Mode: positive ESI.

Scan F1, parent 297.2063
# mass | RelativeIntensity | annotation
55.0183 | 0.069 | C3H3O+
69.0704 | 0.055 | C5H9+
77.0069 | 0.054 | 
79.0547 | 0.054 | C6H7+
81.0703 | 0.111 | C6H9+
83.0493 | 0.176 | C5H7O+
95.0856 | 0.119 | C7H11+
107.0857 | 0.075 | C8H11+
123.0409 | 0.053 | 
133.0648 | 1.000 | C9H9O+
139.0753 | 0.209 | C8H11O2+
223.0946 | 0.057 | 
223.2060 | 0.075 | C15H27O+ (C2H2O3 lost)
235.0942 | 0.060 | 
251.2006 | 0.172 | C16H27O2+ (CH2O2 lost)
279.1954 | 0.354 | C17H27O3+ (H2O lost)
297.2046 | 0.084 | C17H29O4+ precursor
Assignment: Best ion formula, uncertain: C17H29O4+. Estimated probability 0.78. Retention time: 5.2 min.

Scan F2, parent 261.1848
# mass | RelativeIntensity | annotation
69.0702 | 0.138 | C5H9+
81.0699 | 0.130 | C6H9+
91.0543 | 0.121 | C7H7+
93.0700 | 0.134 | C7H9+
95.0856 | 0.294 | C7H11+
105.0700 | 0.188 | C8H9+
107.0851 | 0.138 | C8H11+
119.0854 | 0.339 | C9H11+
121.1012 | 0.110 | C9H13+
123.1168 | 0.131 | C9H15+
133.1012 | 0.402 | C10H13+
135.0802 | 0.113 | C9H11O+
147.1172 | 0.128 | C11H15+
149.0963 | 0.126 | C10H13O+
159.1169 | 0.123 | C12H15+
187.1486 | 0.285 | C14H19+ (C3H6O2 lost)
243.1741 | 0.201 | C17H23O+ (H2O lost)
261.1852 | 1.000 | C17H25O2+ precursor
Assignment: Ion formula C17H25O2+; adduct and structure open. Estimated probability 0.99. Retention time: 5.2 min.

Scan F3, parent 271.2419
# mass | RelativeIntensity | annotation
81.0701 | 0.093 | C6H9+
95.0851 | 0.149 | C7H11+
105.0700 | 0.101 | C8H9+
107.0855 | 0.169 | C8H11+
109.1015 | 0.113 | C8H13+
119.0862 | 0.112 | C9H11+
121.1014 | 0.103 | C9H13+
131.0853 | 0.102 | C10H11+
133.1010 | 0.095 | C10H13+
145.1017 | 0.160 | C11H13+
147.1171 | 0.089 | C11H15+
159.1169 | 0.184 | C12H15+
161.1325 | 0.110 | C12H17+
173.1326 | 0.159 | C13H17+ (C7H14 lost)
201.1644 | 0.123 | C15H21+ (C5H10 lost)
215.1795 | 0.124 | C16H23+ (C4H8 lost)
254.2495 | 0.156 | 
271.2426 | 1.000 | C20H31+ precursor
Assignment: Ion formula C20H31+; adduct and structure open. Estimated probability 1.00. Retention time: 5.2 min.

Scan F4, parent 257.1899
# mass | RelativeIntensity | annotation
93.0702 | 0.071 | C7H9+
95.0859 | 0.062 | C7H11+
107.0854 | 0.069 | C8H11+
119.0857 | 0.110 | C9H11+
121.1014 | 0.491 | C9H13+
140.0683 | 0.442 | 
143.0858 | 0.080 | C11H11+
145.1012 | 0.146 | C11H13+
157.1004 | 0.114 | C12H13+
159.1177 | 0.096 | C12H15+ (C6H10O lost)
171.1172 | 0.104 | C13H15+ (C5H10O lost)
173.1324 | 0.155 | C13H17+ (C5H8O lost)
183.1173 | 0.069 | C14H15+ (C4H10O lost)
197.1319 | 0.063 | C15H17+ (C3H8O lost)
199.1481 | 0.318 | C15H19+ (C3H6O lost)
215.1792 | 0.078 | C16H23+ (C2H2O lost)
239.1791 | 0.161 | C18H23+ (H2O lost)
257.1901 | 1.000 | C18H25O+ precursor
Assignment: Ion formula C18H25O+; adduct and structure open. Estimated probability 1.00. Retention time: 5.2 min.
Ranked candidates for C18H26O2 [M+H-H2O]+: CC(=O)C=CC=C(C)C=CC1=C(C)C(O)CCC1(C)C 15%; CC(=O)C=CC=C(C)C=CC1C(C)=CC(O)CC1(C)C 11%; not listed 74%

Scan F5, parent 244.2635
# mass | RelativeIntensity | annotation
57.0703 | 0.084 | C4H9+
58.8944 | 0.041 | 
62.0605 | 0.251 | C2H8NO+
71.0860 | 0.133 | C5H11+
108.9861 | 0.057 | 
200.0239 | 0.041 | 
244.2633 | 1.000 | C15H34NO+ precursor
Assignment: Ion C15H34NO+, likely [M+H]+ of C15H33NO; structure open. Estimated probability 0.95. Retention time: 5.2 min.
Ranked candidates for C15H33NO [M+H]+: 2-(tridecan-2-ylamino)ethanol, CCCCCCCCCCCC(C)NCCO 15%; not listed 85%

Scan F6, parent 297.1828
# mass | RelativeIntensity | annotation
81.0700 | 0.105 | C6H9+
95.0857 | 0.091 | C7H11+
105.0701 | 0.060 | C8H9+
109.1017 | 0.078 | C8H13+
123.0420 | 0.065 | C5H8NaO2+
133.0648 | 0.386 | C9H9O+
151.0589 | 0.058 | 
169.1925 | 0.072 | 
174.8019 | 0.065 | 
205.9713 | 0.078 | 
232.9272 | 0.086 | 
250.9379 | 0.069 | 
279.2319 | 0.108 | 
289.1125 | 0.066 | 
297.1831 | 1.000 | C18H26NaO2+ precursor
Assignment: Ion formula C18H26NaO2+; adduct and structure open. This ion alone may not settle the call. Estimated probability 0.98. Retention time: 5.3 min.

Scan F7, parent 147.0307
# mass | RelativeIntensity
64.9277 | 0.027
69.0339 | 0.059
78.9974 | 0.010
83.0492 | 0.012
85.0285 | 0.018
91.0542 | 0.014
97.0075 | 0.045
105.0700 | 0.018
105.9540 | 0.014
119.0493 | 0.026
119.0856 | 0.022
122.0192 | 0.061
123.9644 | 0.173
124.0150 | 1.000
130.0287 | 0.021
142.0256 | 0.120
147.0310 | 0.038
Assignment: Unknown. Retention time: 5.5 min.

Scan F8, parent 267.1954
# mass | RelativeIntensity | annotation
55.0547 | 0.125 | C4H7+
57.0704 | 0.272 | C4H9+
69.0701 | 0.145 | C5H9+
83.0856 | 0.206 | C6H11+
97.1012 | 0.404 | C7H13+
101.0234 | 0.649 | C4H5O3+
109.1015 | 0.084 | C8H13+
111.1165 | 0.174 | C8H15+
119.0858 | 0.211 | C9H11+
133.1016 | 0.181 | C10H13+
135.0805 | 0.095 | C9H11O+
151.1118 | 0.234 | C10H15O+
179.1063 | 0.381 | C11H15O2+ (C5H12O lost)
193.1223 | 0.334 | C12H17O2+ (C4H10O lost)
197.1177 | 0.201 | C11H17O3+ (C5H10 lost)
211.1328 | 0.172 | C12H19O3+ (C4H8 lost)
249.1870 | 0.099 | 
267.1955 | 1.000 | C16H27O3+ precursor
Assignment: Ion formula C16H27O3+; adduct and structure open. Estimated probability 1.00. Retention time: 5.5 min.

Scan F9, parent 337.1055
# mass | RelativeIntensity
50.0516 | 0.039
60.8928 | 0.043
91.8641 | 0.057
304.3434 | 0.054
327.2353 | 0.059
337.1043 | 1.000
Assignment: Unknown. Retention time: 5.7 min.

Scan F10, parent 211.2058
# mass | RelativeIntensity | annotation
57.0705 | 0.210 | C4H9+
67.0545 | 0.176 | C5H7+
69.0702 | 0.199 | C5H9+
71.0495 | 0.496 | C4H7O+
71.0859 | 0.147 | C5H11+
73.9294 | 0.068 | 
81.0702 | 0.317 | C6H9+
85.1015 | 0.209 | C6H13+
95.0857 | 0.399 | C7H11+
109.1014 | 0.285 | C8H13+
123.0416 | 0.103 | 
123.1172 | 0.118 | C9H15+ (C5H12O lost)
151.1110 | 0.095 | 
153.0526 | 0.119 | 
211.2062 | 1.000 | C14H27O+ precursor
Assignment: Ion formula C14H27O+; adduct and structure open. Estimated probability 1.00. Retention time: 6.5 min.

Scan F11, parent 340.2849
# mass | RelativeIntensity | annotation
57.0703 | 0.059 | C4H9+
95.0855 | 0.041 | C7H11+
98.0761 | 0.033 | 
123.0417 | 0.073 | 
159.1184 | 0.040 | 
166.9747 | 0.036 | 
181.0843 | 0.050 | 
196.1699 | 1.000 | C12H22NO+
197.1733 | 0.050 | 
214.1810 | 0.256 | C12H24NO2+
336.2953 | 0.038 | 
Assignment: Ion formula C20H38NO3+; adduct and structure open. Estimated probability 0.99. Retention time: 6.6 min.

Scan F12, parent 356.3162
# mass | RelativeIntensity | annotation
54.9793 | 0.031 | 
57.0704 | 0.041 | C4H9+
83.0859 | 0.036 | 
163.1484 | 0.070 | C12H19+
181.1592 | 0.040 | C12H21O+
183.8190 | 0.028 | 
198.1855 | 1.000 | C12H24NO+
199.1888 | 0.062 | 
209.0784 | 0.061 | 
230.2116 | 0.140 | C13H28NO2+
324.2894 | 0.126 | C20H38NO2+ (CH4O lost)
Assignment: Ion C21H42NO3+, likely [M+H]+ of C21H41NO3; structure open. Estimated probability 0.99. Retention time: 7.3 min.
Ranked candidates for C21H41NO3 [M+H]+: CCCCCCCC(=O)NCCCCCCCCCCCC(=O)OC (in silico) 19%; CCCCCCCCC(=O)NCCCCCCCCCCCC(=O)O (in silico) 4%; not listed 77%

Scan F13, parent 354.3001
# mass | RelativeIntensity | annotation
57.0705 | 0.049 | C4H9+
81.0701 | 0.052 | C6H9+
82.9454 | 0.048 | 
168.8194 | 0.046 | 
181.0837 | 0.049 | 
196.1698 | 1.000 | C12H22NO+
228.1964 | 0.625 | C13H26NO2+
229.1992 | 0.070 | 
Assignment: Ion C21H40NO3+, likely [M+H]+ of C21H39NO3; structure open. Estimated probability 0.94. Retention time: 7.4 min.
Ranked candidates for C21H39NO3 [M+H]+: octyl 1-octanoylpyrrolidine-2-carboxylate, CCCCCCCCOC(=O)C1CCCN1C(=O)CCCCCCC 24%; not listed 76%

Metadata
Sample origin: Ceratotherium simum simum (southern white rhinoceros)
Acquired on: Q Exactive
Preparation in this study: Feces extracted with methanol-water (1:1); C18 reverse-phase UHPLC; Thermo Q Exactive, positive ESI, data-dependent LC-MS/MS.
This injection: extract: methanol-water (1:1); method: C18 reverse phase, positive ESI, Q Exactive; health: healthy; sex: female; material: feces; setting: zoo; latitude and longitude as deposited: 32.88 N, 117.23 W
Title: SD Zoo - Rhino fecal samples 2019
